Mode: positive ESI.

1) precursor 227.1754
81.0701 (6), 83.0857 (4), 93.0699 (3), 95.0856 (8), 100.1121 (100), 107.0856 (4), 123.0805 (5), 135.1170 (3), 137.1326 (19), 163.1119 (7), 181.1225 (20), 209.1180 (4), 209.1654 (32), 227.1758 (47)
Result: The ion is C12H23N2O2+. Retention time: 6.3 min.
Fragment ions: 81.0701 = C6H9+ | 83.0857 = C6H11+ | 95.0856 = C7H11+ | 100.1121 = C6H14N+ | 107.0856 = C8H11+ | 123.0805 = C8H11O+ | 137.1326 = C10H17+ loss of C2H6N2O2 | 163.1119 = C11H15O+ loss of CH8N2O | 181.1225 = C11H17O2+ loss of CH6N2 | 209.1654 = C12H21N2O+ loss of H2O | 227.1758 = C12H23N2O2+ (precursor)

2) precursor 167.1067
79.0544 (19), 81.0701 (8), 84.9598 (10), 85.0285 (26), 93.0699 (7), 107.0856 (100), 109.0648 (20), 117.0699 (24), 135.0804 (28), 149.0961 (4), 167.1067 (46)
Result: The ion is C10H15O2+. Retention time: 6.3 min.
Fragment ions: 79.0544 = C6H7+ loss of C4H8O2 | 81.0701 = C6H9+ loss of C4H6O2 | 85.0285 = C4H5O2+ loss of C6H10 | 93.0699 = C7H9+ loss of C3H6O2 | 107.0856 = C8H11+ loss of C2H4O2 | 109.0648 = C7H9O+ loss of C3H6O | 117.0699 = C9H9+ loss of CH6O2 | 135.0804 = C9H11O+ loss of CH4O | 167.1067 = C10H15O2+ (precursor)

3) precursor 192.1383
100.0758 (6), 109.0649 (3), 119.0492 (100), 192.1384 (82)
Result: The ion is C12H18NO+. Retention time: 6.5 min.
Fragment ions: 100.0758 = C5H10NO+ loss of C7H8 | 119.0492 = C8H7O+ loss of C4H11N | 192.1384 = C12H18NO+ (precursor)

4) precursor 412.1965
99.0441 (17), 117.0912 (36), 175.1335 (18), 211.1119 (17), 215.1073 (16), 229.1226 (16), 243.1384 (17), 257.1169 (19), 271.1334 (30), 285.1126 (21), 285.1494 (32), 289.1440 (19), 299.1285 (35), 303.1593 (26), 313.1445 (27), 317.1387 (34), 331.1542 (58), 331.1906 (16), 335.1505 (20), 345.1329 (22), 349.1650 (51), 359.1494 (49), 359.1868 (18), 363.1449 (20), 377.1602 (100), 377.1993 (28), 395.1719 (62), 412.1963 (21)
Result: Ion C20H30NO8+, likely [M+NH4]+ of C20H26O8; structure open. Retention time: 6.4 min.
Fragment ions: 99.0441 = C5H7O2+ | 117.0912 = C6H13O2+ | 175.1335 = C9H19O3+ | 211.1119 = C15H15O+ | 215.1073 = C14H15O2+ | 229.1226 = C15H17O2+ | 243.1384 = C16H19O2+ | 271.1334 = C17H19O3+ | 285.1126 = C17H17O4+ | 285.1494 = C18H21O3+ | 289.1440 = C17H21O4+ | 299.1285 = C18H19O4+ | 303.1593 = C18H23O4+ | 313.1445 = C19H21O4+ loss of CH9NO4 | 317.1387 = C18H21O5+ loss of C2H9NO3 | 331.1542 = C19H23O5+ loss of CH7NO3 | 345.1329 = C19H21O6+ loss of CH9NO2 | 349.1650 = C19H25O6+ loss of CH5NO2 | 359.1494 = C20H23O6+ loss of 2 H2O + NH3 | 363.1449 = C19H23O7+ loss of CH7NO | 377.1602 = C20H25O7+ loss of H2O + NH3 | 412.1963 = C20H30NO8+ (precursor)

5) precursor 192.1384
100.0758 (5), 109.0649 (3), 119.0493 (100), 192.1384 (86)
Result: The ion is C12H18NO+. Class: Benzene and substituted derivatives. Retention time: 6.2 min.
Fragment ions: 100.0758 = C5H10NO+ loss of C7H8 | 119.0493 = C8H7O+ loss of C4H11N | 192.1384 = C12H18NO+ (precursor)

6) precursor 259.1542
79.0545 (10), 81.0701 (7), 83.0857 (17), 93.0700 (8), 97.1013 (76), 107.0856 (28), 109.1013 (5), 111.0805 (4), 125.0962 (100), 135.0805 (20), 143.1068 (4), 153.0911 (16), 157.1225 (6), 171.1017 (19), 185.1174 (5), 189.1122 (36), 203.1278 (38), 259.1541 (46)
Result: Level 3: related to the [M+H]+ ion of Diethyl 2-methyl-3-oxosuccinate, CCOC(=O)C(=O)C(C)C(=O)OCC, with +C4H8 (+56.0626 Da). Ion C13H23O5+, neutral C13H22O5. Treat the relationship as a lead only. Retention time: 6.5 min.
Fragment ions: 79.0545 = C6H7+ | 81.0701 = C6H9+ | 83.0857 = C6H11+ | 93.0700 = C7H9+ | 97.1013 = C7H13+ | 107.0856 = C8H11+ | 125.0962 = C8H13O+ | 135.0805 = C9H11O+ | 153.0911 = C9H13O2+ | 157.1225 = C9H17O2+ | 185.1174 = C10H17O3+ loss of C3H6O2 | 203.1278 = C10H19O4+ loss of C3H4O | 259.1541 = C13H23O5+ (precursor)

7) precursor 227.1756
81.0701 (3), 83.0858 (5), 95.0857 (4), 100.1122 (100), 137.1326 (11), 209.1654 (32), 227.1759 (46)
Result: The ion is C12H23N2O2+. Retention time: 6.6 min.
Fragment ions: 83.0858 = C6H11+ | 100.1122 = C6H14N+ | 137.1326 = C10H17+ loss of C2H6N2O2 | 209.1654 = C12H21N2O+ loss of H2O | 227.1759 = C12H23N2O2+ (precursor)

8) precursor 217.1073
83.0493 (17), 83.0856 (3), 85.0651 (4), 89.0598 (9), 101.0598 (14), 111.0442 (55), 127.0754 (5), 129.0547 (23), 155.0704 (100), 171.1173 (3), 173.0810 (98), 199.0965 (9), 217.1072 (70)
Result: The ion is C10H17O5+. Retention time: 6.6 min.
Fragment ions: 83.0493 = C5H7O+ | 89.0598 = C4H9O2+ | 101.0598 = C5H9O2+ | 111.0442 = C6H7O2+ | 127.0754 = C7H11O2+ loss of C3H6O3 | 129.0547 = C6H9O3+ loss of C4H8O2 | 155.0704 = C8H11O3+ loss of C2H6O2 | 173.0810 = C8H13O4+ loss of C2H4O | 199.0965 = C10H15O4+ loss of H2O | 217.1072 = C10H17O5+ (precursor)

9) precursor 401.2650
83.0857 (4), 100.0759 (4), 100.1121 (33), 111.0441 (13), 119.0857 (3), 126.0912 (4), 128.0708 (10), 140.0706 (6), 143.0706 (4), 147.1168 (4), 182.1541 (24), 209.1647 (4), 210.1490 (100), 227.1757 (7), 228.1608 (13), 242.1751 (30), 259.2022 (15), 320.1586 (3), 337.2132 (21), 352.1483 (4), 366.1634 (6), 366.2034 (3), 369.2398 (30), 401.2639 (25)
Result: Ion C20H37N2O6+, likely [M+H]+ of C20H36N2O6; structure open. Class: Fatty Acyls. Retention time: 6.5 min.
Fragment ions: 83.0857 = C6H11+ | 100.1121 = C6H14N+ | 111.0441 = C6H7O2+ | 126.0912 = C7H12NO+ | 128.0708 = C6H10NO2+ | 140.0706 = C7H10NO2+ | 182.1541 = C11H20NO+ | 210.1490 = C12H20NO2+ | 227.1757 = C12H23N2O2+ | 242.1751 = C13H24NO3+ | 259.2022 = C13H27N2O3+ | 337.2132 = C18H29N2O4+ loss of C2H8O2 | 369.2398 = C19H33N2O5+ loss of CH4O | 401.2639 = C20H37N2O6+ (precursor)
Candidates for C20H36N2O6 [M+H]+, with the chance of each: 24% COC(=O)CCCCC(=O)NCCCCCCNC(=O)CCCCC(=O)OC | 3% O=C(O)CCCCCC(=O)NCCCCCCNC(=O)CCCCCC(=O)O | 73% none of these

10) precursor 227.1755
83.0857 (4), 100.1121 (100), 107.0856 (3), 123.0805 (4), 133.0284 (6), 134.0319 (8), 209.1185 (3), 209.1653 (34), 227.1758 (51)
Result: The ion is C12H23N2O2+. Retention time: 6.4 min.
Fragment ions: 83.0857 = C6H11+ | 100.1121 = C6H14N+ | 123.0805 = C8H11O+ | 209.1653 = C12H21N2O+ loss of H2O | 227.1758 = C12H23N2O2+ (precursor)

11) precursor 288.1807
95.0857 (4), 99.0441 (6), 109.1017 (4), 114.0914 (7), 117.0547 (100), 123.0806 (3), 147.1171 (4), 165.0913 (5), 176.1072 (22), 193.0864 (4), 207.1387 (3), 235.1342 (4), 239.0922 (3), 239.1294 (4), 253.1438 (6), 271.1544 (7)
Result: The ion is C14H26NO5+. Retention time: 6.4 min.
Fragment ions: 99.0441 = C5H7O2+ | 109.1017 = C8H13+ | 117.0547 = C5H9O3+ | 176.1072 = C11H14NO+ | 193.0864 = C11H13O3+ loss of C3H13NO2 | 253.1438 = C14H21O4+ loss of H2O + NH3 | 271.1544 = C14H23O5+ loss of NH3

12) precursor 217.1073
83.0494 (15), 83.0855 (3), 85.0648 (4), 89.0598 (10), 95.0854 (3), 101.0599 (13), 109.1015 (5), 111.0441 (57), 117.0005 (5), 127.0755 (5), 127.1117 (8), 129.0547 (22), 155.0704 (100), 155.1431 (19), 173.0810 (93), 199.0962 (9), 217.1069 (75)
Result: The ion is C10H17O5+. Retention time: 6.4 min.
Fragment ions: 83.0494 = C5H7O+ | 89.0598 = C4H9O2+ | 101.0599 = C5H9O2+ | 109.1015 = C8H13+ | 111.0441 = C6H7O2+ | 127.0755 = C7H11O2+ loss of C3H6O3 | 127.1117 = C8H15O+ loss of C2H2O4 | 129.0547 = C6H9O3+ loss of C4H8O2 | 155.0704 = C8H11O3+ loss of C2H6O2 | 173.0810 = C8H13O4+ loss of C2H4O | 199.0962 = C10H15O4+ loss of H2O | 217.1069 = C10H17O5+ (precursor)

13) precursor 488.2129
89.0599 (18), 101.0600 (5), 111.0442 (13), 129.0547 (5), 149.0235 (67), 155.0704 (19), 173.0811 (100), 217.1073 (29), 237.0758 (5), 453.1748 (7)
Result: Ion C22H34NO11+, likely [M+NH4]+ of C22H30O11; structure open. Class: Carboxylic acids and derivatives. Retention time: 6.6 min.
Fragment ions: 89.0599 = C4H9O2+ | 101.0600 = C5H9O2+ | 111.0442 = C6H7O2+ | 129.0547 = C6H9O3+ | 149.0235 = C8H5O3+ | 155.0704 = C8H11O3+ | 173.0811 = C8H13O4+ | 217.1073 = C10H17O5+ | 237.0758 = C12H13O5+ | 453.1748 = C22H29O10+ loss of H2O + NH3

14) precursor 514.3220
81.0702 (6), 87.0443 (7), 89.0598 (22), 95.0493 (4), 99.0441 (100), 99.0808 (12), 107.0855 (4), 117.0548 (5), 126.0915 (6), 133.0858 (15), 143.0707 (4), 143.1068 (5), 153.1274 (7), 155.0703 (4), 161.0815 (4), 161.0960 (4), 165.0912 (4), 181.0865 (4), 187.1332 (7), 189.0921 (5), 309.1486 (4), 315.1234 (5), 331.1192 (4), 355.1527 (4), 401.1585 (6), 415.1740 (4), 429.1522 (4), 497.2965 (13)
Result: The ion is C23H48NO11+. Retention time: 6.5 min.
Fragment ions: 81.0702 = C6H9+ | 87.0443 = C4H7O2+ | 89.0598 = C4H9O2+ | 95.0493 = C6H7O+ | 99.0441 = C5H7O2+ | 99.0808 = C6H11O+ | 117.0548 = C5H9O3+ | 133.0858 = C6H13O3+ | 143.1068 = C8H15O2+ | 153.1274 = C10H17O+ | 155.0703 = C8H11O3+ | 187.1332 = C10H19O3+ | 189.0921 = C12H13O2+ | 497.2965 = C23H45O11+ loss of NH3

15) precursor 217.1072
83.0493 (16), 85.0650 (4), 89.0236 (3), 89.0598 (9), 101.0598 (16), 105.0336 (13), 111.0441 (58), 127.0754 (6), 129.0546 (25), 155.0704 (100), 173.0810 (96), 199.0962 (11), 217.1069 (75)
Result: The ion is C10H17O5+. Retention time: 6.3 min.
Fragment ions: 83.0493 = C5H7O+ | 89.0598 = C4H9O2+ | 101.0598 = C5H9O2+ | 105.0336 = C7H5O+ | 111.0441 = C6H7O2+ | 127.0754 = C7H11O2+ loss of C3H6O3 | 129.0546 = C6H9O3+ loss of C4H8O2 | 155.0704 = C8H11O3+ loss of C2H6O2 | 173.0810 = C8H13O4+ loss of C2H4O | 199.0962 = C10H15O4+ loss of H2O | 217.1069 = C10H17O5+ (precursor)

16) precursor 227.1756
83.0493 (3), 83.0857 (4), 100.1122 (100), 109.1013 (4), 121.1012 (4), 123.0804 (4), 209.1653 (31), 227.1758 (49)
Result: The ion is C12H23N2O2+. Retention time: 6.5 min.
Fragment ions: 100.1122 = C6H14N+ | 209.1653 = C12H21N2O+ loss of H2O | 227.1758 = C12H23N2O2+ (precursor)

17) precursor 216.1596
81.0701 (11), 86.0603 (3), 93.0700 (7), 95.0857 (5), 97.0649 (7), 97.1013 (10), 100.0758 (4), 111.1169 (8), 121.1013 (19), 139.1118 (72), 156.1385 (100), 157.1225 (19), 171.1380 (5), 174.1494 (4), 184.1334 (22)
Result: Level 3: related to the [M+H]+ ion of Imagabalin, CCCC(C)CC(N)CC(=O)O, with +C2H2O (+42.0106 Da). Ion C11H22NO3+, neutral C11H21NO3. The scaffold is a hypothesis. Retention time: 6.5 min.
Fragment ions: 81.0701 = C6H9+ | 93.0700 = C7H9+ | 95.0857 = C7H11+ | 97.0649 = C6H9O+ | 97.1013 = C7H13+ | 111.1169 = C8H15+ | 121.1013 = C9H13+ loss of C2H9NO3 | 139.1118 = C9H15O+ loss of C2H7NO2 | 156.1385 = C9H18NO+ loss of C2H4O2 | 174.1494 = C9H20NO2+ loss of C2H2O

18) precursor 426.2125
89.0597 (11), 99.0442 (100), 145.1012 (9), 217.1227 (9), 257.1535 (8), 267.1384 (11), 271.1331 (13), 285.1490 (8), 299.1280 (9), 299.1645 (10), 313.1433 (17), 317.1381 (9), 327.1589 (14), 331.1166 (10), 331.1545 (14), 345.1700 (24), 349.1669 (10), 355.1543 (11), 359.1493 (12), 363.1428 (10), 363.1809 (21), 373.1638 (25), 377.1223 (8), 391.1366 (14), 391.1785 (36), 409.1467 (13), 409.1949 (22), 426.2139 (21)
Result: Ion C21H32NO8+, likely [M+NH4]+ of C21H28O8; structure open. Retention time: 6.5 min.
Fragment ions: 89.0597 = C4H9O2+ | 99.0442 = C5H7O2+ | 145.1012 = C11H13+ | 217.1227 = C14H17O2+ | 257.1535 = C17H21O2+ | 267.1384 = C18H19O2+ | 285.1490 = C18H21O3+ | 299.1280 = C18H19O4+ | 299.1645 = C19H23O3+ | 313.1433 = C19H21O4+ | 317.1381 = C18H21O5+ | 327.1589 = C20H23O4+ loss of CH9NO4 | 331.1545 = C19H23O5+ loss of C2H9NO3 | 345.1700 = C20H25O5+ loss of CH7NO3 | 355.1543 = C21H23O5+ loss of H9NO3 | 359.1493 = C20H23O6+ loss of CH9NO2 | 363.1809 = C20H27O6+ loss of CH5NO2 | 426.2139 = C21H32NO8+ (precursor)

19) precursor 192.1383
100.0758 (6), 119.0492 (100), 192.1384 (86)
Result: The ion is C12H18NO+. Class: Benzene and substituted derivatives. Retention time: 6.3 min.
Fragment ions: 100.0758 = C5H10NO+ loss of C7H8 | 119.0492 = C8H7O+ loss of C4H11N | 192.1384 = C12H18NO+ (precursor)

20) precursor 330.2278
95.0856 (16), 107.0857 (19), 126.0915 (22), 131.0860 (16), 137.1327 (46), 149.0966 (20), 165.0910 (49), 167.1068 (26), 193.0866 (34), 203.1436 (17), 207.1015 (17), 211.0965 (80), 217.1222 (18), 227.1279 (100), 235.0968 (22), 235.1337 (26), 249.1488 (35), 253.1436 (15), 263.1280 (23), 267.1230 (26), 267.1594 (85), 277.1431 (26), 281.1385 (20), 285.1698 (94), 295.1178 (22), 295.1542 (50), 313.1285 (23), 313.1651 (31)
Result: The ion is C17H32NO5+. Retention time: 6.2 min.
Fragment ions: 95.0856 = C7H11+ | 107.0857 = C8H11+ | 131.0860 = C10H11+ | 137.1327 = C10H17+ | 149.0966 = C10H13O+ | 165.0910 = C10H13O2+ | 167.1068 = C10H15O2+ | 203.1436 = C14H19O+ | 217.1222 = C14H17O2+ | 227.1279 = C12H19O4+ | 235.1337 = C14H19O3+ loss of C3H13NO2 | 249.1488 = C15H21O3+ loss of C2H11NO2 | 253.1436 = C14H21O4+ loss of C3H11NO | 267.1594 = C15H23O4+ loss of C2H9NO | 285.1698 = C15H25O5+ loss of C2H7N

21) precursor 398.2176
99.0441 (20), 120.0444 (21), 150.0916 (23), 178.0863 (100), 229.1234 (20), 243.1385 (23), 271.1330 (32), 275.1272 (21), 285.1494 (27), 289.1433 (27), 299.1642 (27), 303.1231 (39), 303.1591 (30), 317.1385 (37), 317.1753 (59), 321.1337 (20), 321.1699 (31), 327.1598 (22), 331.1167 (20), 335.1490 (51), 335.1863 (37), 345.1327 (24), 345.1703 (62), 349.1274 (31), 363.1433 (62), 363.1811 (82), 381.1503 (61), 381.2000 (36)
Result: The ion is C20H32NO7+. Retention time: 6.6 min.
Fragment ions: 99.0441 = C5H7O2+ | 150.0916 = C9H12NO+ | 178.0863 = C10H12NO2+ | 271.1330 = C17H19O3+ | 285.1494 = C18H21O3+ | 289.1433 = C17H21O4+ | 299.1642 = C19H23O3+ loss of CH9NO4 | 303.1231 = C17H19O5+ loss of C3H13NO2 | 303.1591 = C18H23O4+ loss of C2H9NO3 | 317.1385 = C18H21O5+ loss of C2H11NO2 | 317.1753 = C19H25O4+ loss of CH7NO3 | 321.1337 = C17H21O6+ loss of C3H11NO | 321.1699 = C18H25O5+ loss of C2H7NO2 | 327.1598 = C20H23O4+ loss of H9NO3 | 335.1490 = C18H23O6+ loss of C2H9NO | 335.1863 = C19H27O5+ loss of CH5NO2 | 345.1703 = C20H25O5+ loss of 2 H2O + NH3 | 363.1811 = C20H27O6+ loss of H2O + NH3

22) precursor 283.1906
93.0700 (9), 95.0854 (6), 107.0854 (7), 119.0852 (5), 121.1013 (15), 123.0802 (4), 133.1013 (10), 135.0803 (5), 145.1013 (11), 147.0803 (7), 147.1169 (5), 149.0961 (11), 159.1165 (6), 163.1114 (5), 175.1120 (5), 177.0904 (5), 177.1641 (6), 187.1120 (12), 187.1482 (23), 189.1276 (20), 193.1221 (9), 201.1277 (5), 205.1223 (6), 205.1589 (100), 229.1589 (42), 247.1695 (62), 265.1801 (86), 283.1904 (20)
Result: Ion C16H27O4+, likely [M+H]+ of C16H26O4; structure open. Retention time: 6.5 min.
Fragment ions: 93.0700 = C7H9+ | 95.0854 = C7H11+ | 107.0854 = C8H11+ | 119.0852 = C9H11+ | 121.1013 = C9H13+ | 123.0802 = C8H11O+ | 133.1013 = C10H13+ | 135.0803 = C9H11O+ | 145.1013 = C11H13+ | 147.0803 = C10H11O+ | 147.1169 = C11H15+ | 149.0961 = C10H13O+ | 163.1114 = C11H15O+ | 177.1641 = C13H21+ | 187.1120 = C13H15O+ loss of C3H12O3 | 187.1482 = C14H19+ loss of C2H8O4 | 189.1276 = C13H17O+ loss of C3H10O3 | 193.1221 = C12H17O2+ loss of C4H10O2 | 201.1277 = C14H17O+ loss of C2H10O3 | 205.1223 = C13H17O2+ loss of C3H10O2 | 205.1589 = C14H21O+ loss of C2H6O3 | 229.1589 = C16H21O+ loss of 3 H2O | 247.1695 = C16H23O2+ loss of 2 H2O | 265.1801 = C16H25O3+ loss of H2O | 283.1904 = C16H27O4+ (precursor)

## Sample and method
Source given for the study: environmental samples
Mass spectrometer: Q Exactive
Sample: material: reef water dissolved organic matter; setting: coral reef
Dataset: Moorea2021 Diel PearlJam Recharge
